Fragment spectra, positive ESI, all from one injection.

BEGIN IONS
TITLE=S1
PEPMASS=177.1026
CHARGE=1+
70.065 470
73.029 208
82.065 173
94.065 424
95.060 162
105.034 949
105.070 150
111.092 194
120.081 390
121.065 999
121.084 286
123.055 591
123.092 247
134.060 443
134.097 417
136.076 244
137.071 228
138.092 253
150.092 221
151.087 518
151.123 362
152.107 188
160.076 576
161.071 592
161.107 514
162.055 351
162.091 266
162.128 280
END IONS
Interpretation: Best ion formula, uncertain: C10H13N2O+. Confidence 0.89. RT = 1.9 min.
Peaks:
  161.071: C9H9N2O+ (CH4 lost)
  160.076: C10H10NO+ (NH3 lost)
  151.087: C8H11N2O+ (C2H2 lost)
  150.092: C9H12NO+ (HCN lost)
  138.092: C8H12NO+ (C2HN lost)
  137.071: C7H9N2O+ (C3H4 lost)
  136.076: C8H10NO+ (C2H3N lost)
  134.097: C9H12N+ (HNCO lost)
  134.060: C8H8NO+ (C2H5N lost)
  123.092: C7H11N2+ (C3H2O lost)
  123.055: C6H7N2O+ (C4H6 lost)
  121.065: C8H9O+ (C2H4N2 lost)
  120.081: C8H10N+ (C2H3NO lost)
  111.092: C6H11N2+ (C4H2O lost)
  105.070: C8H9+ (C2H4N2O lost)
  105.034: C7H5O+ (C3H8N2 lost)
  95.060: C5H7N2+ (C5H6O lost)
  94.065: C6H8N+ (C4H5NO lost)
  82.065: C5H8N+ (C5H5NO lost)
  70.065: C4H8N+

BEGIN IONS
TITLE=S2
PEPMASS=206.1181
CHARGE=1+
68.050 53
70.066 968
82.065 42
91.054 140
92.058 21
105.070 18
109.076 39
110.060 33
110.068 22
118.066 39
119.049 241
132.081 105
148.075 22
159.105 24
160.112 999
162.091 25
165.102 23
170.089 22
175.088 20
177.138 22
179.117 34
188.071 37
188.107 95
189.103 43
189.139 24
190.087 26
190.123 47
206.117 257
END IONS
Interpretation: Ion C12H16NO2+, likely [M+H]+ of C12H15NO2; structure open. Confidence 0.97. RT = 1.9 min.
Peaks:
  206.117: C12H16NO2+ precursor
  188.107: C12H14NO+ (H2O lost)
  160.112: C11H14N+ (CH2O2 lost)
  132.081: C9H10N+ (C3H6O2 lost)
  119.049: C8H7O+ (C4H9NO lost)
  91.054: C7H7+
  82.065: C5H8N+
  70.066: C4H8N+
  68.050: C4H6N+
Possible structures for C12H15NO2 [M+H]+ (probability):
  (3-methylphenyl) pyrrolidine-2-carboxylate, Cc1cccc(OC(=O)C2CCCN2)c1 (0.05)
  O=C(C1CCCN1)C(O)c1ccccc1 (in silico) (0.05)
  something else (0.90)

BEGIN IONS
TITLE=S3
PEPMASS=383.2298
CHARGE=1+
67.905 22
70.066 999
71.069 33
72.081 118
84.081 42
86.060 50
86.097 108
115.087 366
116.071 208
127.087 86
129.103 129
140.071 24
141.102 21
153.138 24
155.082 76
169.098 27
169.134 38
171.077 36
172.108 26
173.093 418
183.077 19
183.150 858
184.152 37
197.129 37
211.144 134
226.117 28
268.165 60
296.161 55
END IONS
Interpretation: Ion C18H31N4O5+, likely [M+H]+ of C18H30N4O5; structure open. Likely class: Polypeptides. Confidence 0.96. RT = 1.9 min.
Peaks:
  296.161: C14H22N3O4+ (C4H9NO lost)
  211.144: C11H19N2O2+
  183.150: C10H19N2O+
  173.093: C7H13N2O3+
  155.082: C7H11N2O2+
  129.103: C6H13N2O+
  127.087: C6H11N2O+
  116.071: C5H10NO2+
  115.087: C5H11N2O+
  86.097: C5H12N+
  86.060: C4H8NO+
  84.081: C5H10N+
  72.081: C4H10N+
  70.066: C4H8N+
Possible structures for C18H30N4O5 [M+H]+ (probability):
  CCC(C)C(NC(=O)C1CCCN1)C(=O)NCC(=O)N1CCCC1C(=O)O (in silico) (0.07)
  CC(C)CC(NC(=O)C1CCCN1)C(=O)NCC(=O)N1CCCC1C(=O)O (in silico) (0.06)
  something else (0.87)

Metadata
Organism: Homo sapiens
MS platform: Q Exactive
Method: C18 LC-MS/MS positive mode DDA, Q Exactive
Treatment: hydrogen peroxide bleaching
Material: tooth crown (enamel and dentin)
Title: phase 3 300 human teeth samples
